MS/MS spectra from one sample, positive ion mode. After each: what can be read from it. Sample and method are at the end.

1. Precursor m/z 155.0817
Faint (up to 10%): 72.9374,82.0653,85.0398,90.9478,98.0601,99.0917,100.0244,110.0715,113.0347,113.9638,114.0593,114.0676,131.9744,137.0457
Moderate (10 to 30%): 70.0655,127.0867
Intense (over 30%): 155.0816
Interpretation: Composition C7H11N2O2+; not identified further. May be an in-source fragment. Estimated probability 1.00. Retention time: 0.7 min.
Peaks:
  m/z 155.0816 C7H11N2O2+ precursor
  m/z 127.0867 C6H11N2O+ (CO lost)
  m/z 113.0347 C4H5N2O2+ (C3H6 lost)
  m/z 99.0917 C5H11N2+ (C2O2 lost)
  m/z 98.0601 C5H8NO+ (C2H3NO lost)
  m/z 85.0398 C3H5N2O+ (C4H6O lost)
  m/z 82.0653 C5H8N+ (C2H3NO2 lost)
  m/z 70.0655 C4H8N+ (C3H3NO2 lost)

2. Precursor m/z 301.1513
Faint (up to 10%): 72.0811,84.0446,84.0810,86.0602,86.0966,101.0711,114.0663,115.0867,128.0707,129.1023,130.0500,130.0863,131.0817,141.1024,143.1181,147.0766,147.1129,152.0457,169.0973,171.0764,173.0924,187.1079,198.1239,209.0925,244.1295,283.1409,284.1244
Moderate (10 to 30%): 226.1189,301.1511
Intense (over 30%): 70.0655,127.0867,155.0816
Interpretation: Ion C12H21N4O5+, likely [M+H]+ of C12H20N4O5; structure open. Estimated probability 0.99. Retention time: 0.6 min.
Peaks:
  m/z 301.1511 C12H21N4O5+ precursor
  m/z 244.1295 C10H18N3O4+ (C2H3NO lost)
  m/z 226.1189 C10H16N3O3+ (C2H5NO2 lost)
  m/z 155.0816 C7H11N2O2+
  m/z 147.0766 C5H11N2O3+
  m/z 143.1181 C7H15N2O+
  m/z 127.0867 C6H11N2O+
  m/z 86.0966 C5H12N+
  m/z 84.0810 C5H10N+
  m/z 70.0655 C4H8N+
Ranked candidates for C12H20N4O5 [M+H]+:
  Gly-Pro-Gln, NCC(=O)N1CCCC1C(=O)NC(CCC(N)=O)C(=O)O: 0.30
  not listed: 0.70

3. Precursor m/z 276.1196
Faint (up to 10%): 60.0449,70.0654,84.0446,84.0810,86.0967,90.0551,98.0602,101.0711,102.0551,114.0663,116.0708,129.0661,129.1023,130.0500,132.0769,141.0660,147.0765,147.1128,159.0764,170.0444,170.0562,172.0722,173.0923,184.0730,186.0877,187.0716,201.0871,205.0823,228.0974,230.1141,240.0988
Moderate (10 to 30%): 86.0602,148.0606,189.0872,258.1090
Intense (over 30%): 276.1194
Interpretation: Composition C10H18N3O6+; not identified further. Estimated probability 0.98. Retention time: 0.7 min.
Peaks:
  m/z 276.1194 C10H18N3O6+ precursor
  m/z 258.1090 C10H16N3O5+ (H2O lost)
  m/z 240.0988 C10H14N3O4+ (2 H2O lost)
  m/z 230.1141 C9H16N3O4+ (CH2O2 lost)
  m/z 228.0974 C9H14N3O4+ (CH4O2 lost)
  m/z 205.0823 C7H13N2O5+ (C3H5NO lost)
  m/z 201.0871 C8H13N2O4+ (C2H5NO2 lost)
  m/z 189.0872 C7H13N2O4+ (C3H5NO2 lost)
  m/z 187.0716 C7H11N2O4+ (C3H7NO2 lost)
  m/z 186.0877 C7H12N3O3+ (C3H6O3 lost)
  m/z 184.0730 C9H12O4+•
  m/z 173.0923 C7H13N2O3+
  m/z 172.0722 C6H10N3O3+
  m/z 170.0562 C6H8N3O3+
  m/z 170.0444 C7H8NO4+
  m/z 159.0764 C6H11N2O3+
  m/z 148.0606 C5H10NO4+
  m/z 147.1128 C6H15N2O2+
  m/z 147.0765 C5H11N2O3+
  m/z 141.0660 C6H9N2O2+
  m/z 132.0769 C4H10N3O2+
  m/z 130.0500 C5H8NO3+
  m/z 129.1023 C6H13N2O+
  m/z 129.0661 C5H9N2O2+
  m/z 116.0708 C5H10NO2+
  m/z 114.0663 C4H8N3O+
  m/z 102.0551 C4H8NO2+
  m/z 101.0711 C4H9N2O+
  m/z 98.0602 C5H8NO+
  m/z 90.0551 C3H8NO2+
  m/z 86.0967 C5H12N+
  m/z 86.0602 C4H8NO+
  m/z 84.0810 C5H10N+
  m/z 84.0446 C4H6NO+
  m/z 70.0654 C4H8N+
  m/z 60.0449 C2H6NO+

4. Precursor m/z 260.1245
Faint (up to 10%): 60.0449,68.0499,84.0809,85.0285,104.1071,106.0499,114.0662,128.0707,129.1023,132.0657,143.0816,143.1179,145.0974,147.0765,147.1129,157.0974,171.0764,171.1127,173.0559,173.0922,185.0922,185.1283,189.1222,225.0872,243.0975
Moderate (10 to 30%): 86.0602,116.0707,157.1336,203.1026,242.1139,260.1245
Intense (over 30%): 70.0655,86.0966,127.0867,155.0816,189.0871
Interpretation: Composition C10H18N3O5+; not identified further. Estimated probability 1.00. Retention time: 0.6 min.
Peaks:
  m/z 260.1245 C10H18N3O5+ precursor
  m/z 242.1139 C10H16N3O4+ (H2O lost)
  m/z 203.1026 C8H15N2O4+ (C2H3NO lost)
  m/z 189.0871 C7H13N2O4+ (C3H5NO lost)
  m/z 185.1283 C9H17N2O2+ (CHNO3 lost)
  m/z 185.0922 C8H13N2O3+ (C2H5NO2 lost)
  m/z 173.0922 C7H13N2O3+ (C3H5NO2 lost)
  m/z 173.0559 C6H9N2O4+ (C4H9NO lost)
  m/z 171.0764 C7H11N2O3+ (C3H7NO2 lost)
  m/z 157.1336 C8H17N2O+
  m/z 157.0974 C7H13N2O2+
  m/z 155.0816 C7H11N2O2+
  m/z 143.1179 C7H15N2O+
  m/z 143.0816 C6H11N2O2+
  m/z 132.0657 C5H10NO3+
  m/z 127.0867 C6H11N2O+
  m/z 116.0707 C5H10NO2+
  m/z 86.0966 C5H12N+
  m/z 86.0602 C4H8NO+
  m/z 70.0655 C4H8N+

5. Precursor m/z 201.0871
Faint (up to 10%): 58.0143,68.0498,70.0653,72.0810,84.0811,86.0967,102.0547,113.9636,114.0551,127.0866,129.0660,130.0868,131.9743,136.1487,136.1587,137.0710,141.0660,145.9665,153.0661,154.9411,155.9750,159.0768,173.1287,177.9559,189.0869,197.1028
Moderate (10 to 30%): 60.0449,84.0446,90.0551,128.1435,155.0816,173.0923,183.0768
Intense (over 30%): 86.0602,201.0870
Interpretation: Composition C8H13N2O4+; not identified further. Estimated probability 1.00. Retention time: 0.8 min.
Peaks:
  m/z 201.0870 C8H13N2O4+ precursor
  m/z 183.0768 C8H11N2O3+ (H2O lost)
  m/z 173.0923 C7H13N2O3+ (CO lost)
  m/z 155.0816 C7H11N2O2+ (CH2O2 lost)
  m/z 153.0661 C7H9N2O2+ (CH4O2 lost)
  m/z 141.0660 C6H9N2O2+ (C2H4O2 lost)
  m/z 137.0710 C7H9N2O+ (CH2O2 + H2O lost)
  m/z 127.0866 C6H11N2O+ (C2H2O3 lost)
  m/z 90.0551 C3H8NO2+
  m/z 86.0602 C4H8NO+
  m/z 84.0446 C4H6NO+
  m/z 72.0810 C4H10N+
  m/z 68.0498 C4H6N+
  m/z 60.0449 C2H6NO+

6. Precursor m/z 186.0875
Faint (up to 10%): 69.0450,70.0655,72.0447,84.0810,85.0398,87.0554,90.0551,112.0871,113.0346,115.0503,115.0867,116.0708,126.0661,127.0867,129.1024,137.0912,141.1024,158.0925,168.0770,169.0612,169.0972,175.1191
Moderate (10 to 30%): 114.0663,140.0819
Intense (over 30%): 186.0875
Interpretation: Composition C7H12N3O3+; not identified further. Estimated probability 0.98. Retention time: 0.7 min.
Peaks:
  m/z 186.0875 C7H12N3O3+ precursor
  m/z 168.0770 C7H10N3O2+ (H2O lost)
  m/z 158.0925 C6H12N3O2+ (CO lost)
  m/z 140.0819 C6H10N3O+ (CH2O2 lost)
  m/z 127.0867 C6H11N2O+ (CHNO2 lost)
  m/z 126.0661 C5H8N3O+ (C2H4O2 lost)
  m/z 115.0867 C5H11N2O+ (C2HNO2 lost)
  m/z 115.0503 C4H7N2O2+ (C3H5NO lost)
  m/z 114.0663 C4H8N3O+ (C3H4O2 lost)
  m/z 113.0346 C4H5N2O2+ (C3H7NO lost)
  m/z 112.0871 C5H10N3+ (C2H2O3 lost)
  m/z 87.0554 C3H7N2O+ (C4H5NO2 lost)
  m/z 85.0398 C3H5N2O+
  m/z 84.0810 C5H10N+
  m/z 72.0447 C3H6NO+
  m/z 70.0655 C4H8N+

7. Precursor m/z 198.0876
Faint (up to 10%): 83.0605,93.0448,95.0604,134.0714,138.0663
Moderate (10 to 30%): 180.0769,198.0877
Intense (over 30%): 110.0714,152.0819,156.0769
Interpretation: Putatively N-Acetylhistidine (C8H11N3O3, [M+H]+): [nH]1cncc1CC(NC(C)=O)C(=O)O. Retention time: 0.6 min.
Peaks:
  m/z 198.0877 C8H12N3O3+ precursor
  m/z 180.0769 C8H10N3O2+ (H2O lost)
  m/z 156.0769 C6H10N3O2+ (C2H2O lost)
  m/z 152.0819 C7H10N3O+ (CH2O2 lost)
  m/z 134.0714 C7H8N3+ (CH2O2 + H2O lost)
  m/z 110.0714 C5H8N3+ histidine immonium
  m/z 95.0604 C5H7N2+

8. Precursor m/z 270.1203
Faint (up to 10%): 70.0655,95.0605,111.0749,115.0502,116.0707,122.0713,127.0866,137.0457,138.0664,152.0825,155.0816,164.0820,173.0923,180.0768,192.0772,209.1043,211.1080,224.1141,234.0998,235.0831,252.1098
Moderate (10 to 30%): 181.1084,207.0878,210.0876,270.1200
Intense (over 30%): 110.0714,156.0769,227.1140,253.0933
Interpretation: Ion C10H16N5O4+, likely [M+H]+ of C10H15N5O4; structure open. Estimated probability 0.98. Retention time: 0.7 min.
Peaks:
  m/z 270.1200 C10H16N5O4+ precursor
  m/z 253.0933 C10H13N4O4+ (NH3 lost)
  m/z 227.1140 C9H15N4O3+ (HNCO lost)
  m/z 210.0876 C9H12N3O3+ (CH4N2O lost)
  m/z 207.0878 C9H11N4O2+ (CH5NO2 lost)
  m/z 181.1084 C8H13N4O+ (C2H3NO3 lost)
  m/z 180.0768 C8H10N3O2+ (C2H6N2O2 lost)
  m/z 164.0820 C8H10N3O+
  m/z 156.0769 C6H10N3O2+
  m/z 122.0713 C6H8N3+
  m/z 115.0502 C4H7N2O2+
  m/z 110.0714 C5H8N3+
  m/z 95.0605 C5H7N2+
  m/z 70.0655 C4H8N+
Ranked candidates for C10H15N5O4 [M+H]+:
  NC(=O)NCCC(=O)NC(Cc1c[nH]cn1)C(=O)O (in silico): 0.23
  not listed: 0.77

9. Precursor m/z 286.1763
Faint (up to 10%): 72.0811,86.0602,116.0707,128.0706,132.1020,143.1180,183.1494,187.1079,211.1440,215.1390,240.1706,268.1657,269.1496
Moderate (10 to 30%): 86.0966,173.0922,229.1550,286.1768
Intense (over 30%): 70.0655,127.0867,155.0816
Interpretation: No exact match. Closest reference: diprotin A, CCC(C)C(N)C(=O)N1CCCC1C(=O)NC(C(=O)O)C(C)CC ([M+H]+ 342.2387), shifted by -56.0626 (-C4H8). Likely C13H23N3O4, observed as [M+H]+. Treat the relationship as a lead only. Retention time: 0.7 min.
Peaks:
  m/z 286.1768 C13H24N3O4+ precursor
  m/z 229.1550 C11H21N2O3+ (C2H3NO lost)
  m/z 211.1440 C11H19N2O2+ (C2H5NO2 lost)
  m/z 183.1494 C10H19N2O+
  m/z 173.0922 C7H13N2O3+
  m/z 155.0816 C7H11N2O2+
  m/z 132.1020 C6H14NO2+
  m/z 127.0867 C6H11N2O+
  m/z 116.0707 C5H10NO2+
  m/z 86.0966 C5H12N+
  m/z 72.0811 C4H10N+
  m/z 70.0655 C4H8N+

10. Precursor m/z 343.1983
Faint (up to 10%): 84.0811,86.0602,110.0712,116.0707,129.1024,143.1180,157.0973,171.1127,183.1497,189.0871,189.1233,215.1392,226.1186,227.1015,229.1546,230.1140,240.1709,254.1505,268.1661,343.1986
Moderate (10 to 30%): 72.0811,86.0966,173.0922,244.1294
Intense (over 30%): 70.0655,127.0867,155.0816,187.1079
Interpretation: Ion C15H27N4O5+, likely [M+H]+ of C15H26N4O5; structure open. Likely class: Polypeptides. Estimated probability 0.96. Retention time: 0.7 min.
Peaks:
  m/z 343.1986 C15H27N4O5+ precursor
  m/z 244.1294 C10H18N3O4+ (C5H9NO lost)
  m/z 189.0871 C7H13N2O4+
  m/z 187.1079 C8H15N2O3+
  m/z 173.0922 C7H13N2O3+
  m/z 155.0816 C7H11N2O2+
  m/z 143.1180 C7H15N2O+
  m/z 127.0867 C6H11N2O+
  m/z 116.0707 C5H10NO2+
  m/z 86.0966 C5H12N+
  m/z 72.0811 C4H10N+
  m/z 70.0655 C4H8N+
Ranked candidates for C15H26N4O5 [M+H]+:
  CC(NC(=O)C1CCCN1C(=O)CNC(=O)C(N)C(C)C)C(=O)O (in silico): 0.23
  not listed: 0.77

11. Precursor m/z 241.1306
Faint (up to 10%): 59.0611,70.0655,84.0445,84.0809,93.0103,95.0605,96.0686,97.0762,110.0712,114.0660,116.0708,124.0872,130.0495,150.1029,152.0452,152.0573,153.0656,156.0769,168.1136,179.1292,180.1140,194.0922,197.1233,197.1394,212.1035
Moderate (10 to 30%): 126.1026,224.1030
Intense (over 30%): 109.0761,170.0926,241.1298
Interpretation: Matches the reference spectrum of Anserine. Formula C10H16N4O3, ion [M+H]+, structure Cn1cncc1CC(NC(=O)CCN)C(=O)O. Retention time: 0.7 min.
Peaks:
  m/z 241.1298 C10H17N4O3+ precursor
  m/z 224.1030 C10H14N3O3+ (NH3 lost)
  m/z 212.1035 C9H14N3O3+ (CH3N lost)
  m/z 197.1394 C9H17N4O+ (CO2 lost)
  m/z 194.0922 C9H12N3O2+ (CH5NO lost)
  m/z 180.1140 C9H14N3O+ (CH3NO2 lost)
  m/z 179.1292 C9H15N4+ (CH2O3 lost)
  m/z 170.0926 C7H12N3O2+ from *NC(Cc1cncn1C)C(=O)O
  m/z 168.1136 C8H14N3O+ (C2H3NO2 lost)
  m/z 153.0656 C7H9N2O2+ from *C(Cc1cncn1C)C(=O)O
  m/z 150.1029 C8H12N3+ (C2H5NO3 lost)
  m/z 126.1026 C6H12N3+
  m/z 124.0872 C6H10N3+
  m/z 109.0761 C6H9N2+
  m/z 97.0762 C5H9N2+ from *Cc1cncn1C
  m/z 95.0605 C5H7N2+ from *Cc1cncn1C
  m/z 59.0611 C2H7N2+

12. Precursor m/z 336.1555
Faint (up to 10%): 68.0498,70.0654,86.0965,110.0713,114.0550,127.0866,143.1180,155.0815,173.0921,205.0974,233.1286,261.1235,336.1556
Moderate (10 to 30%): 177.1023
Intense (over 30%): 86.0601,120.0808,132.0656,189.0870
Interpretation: Ion C16H22N3O5+, likely [M+H]+ of C16H21N3O5; structure open. Estimated probability 0.99. Retention time: 0.6 min.
Peaks:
  m/z 336.1556 C16H22N3O5+ precursor
  m/z 261.1235 C14H17N2O3+ (C2H5NO2 lost)
  m/z 233.1286 C13H17N2O2+
  m/z 189.0870 C7H13N2O4+
  m/z 177.1023 C10H13N2O+
  m/z 132.0656 C5H10NO3+
  m/z 120.0808 C8H10N+
  m/z 86.0601 C4H8NO+
  m/z 70.0654 C4H8N+
Ranked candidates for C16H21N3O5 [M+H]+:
  NC(Cc1ccccc1)C(=O)NCC(=O)N1CC(O)CC1C(=O)O (in silico): 0.21
  not listed: 0.79

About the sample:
Organism: Paenibacillus polymyxa
Acquired on: Q Exactive
Preparation in this study: Cultures in spent coffee grounds extracted with methanol-water; reverse-phase C18 LC-MS/MS on a Q Exactive in positive ion mode.
Study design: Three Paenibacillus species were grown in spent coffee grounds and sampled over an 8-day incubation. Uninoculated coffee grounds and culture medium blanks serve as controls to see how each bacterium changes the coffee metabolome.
Treatment: inoculated with Paenibacillus
Time: 8 days
Material: spent coffee grounds
Extract: methanol-water 4:1
Method: C18 positive mode Q Exactive
Dataset: Paenibacillus in spent coffee grounds
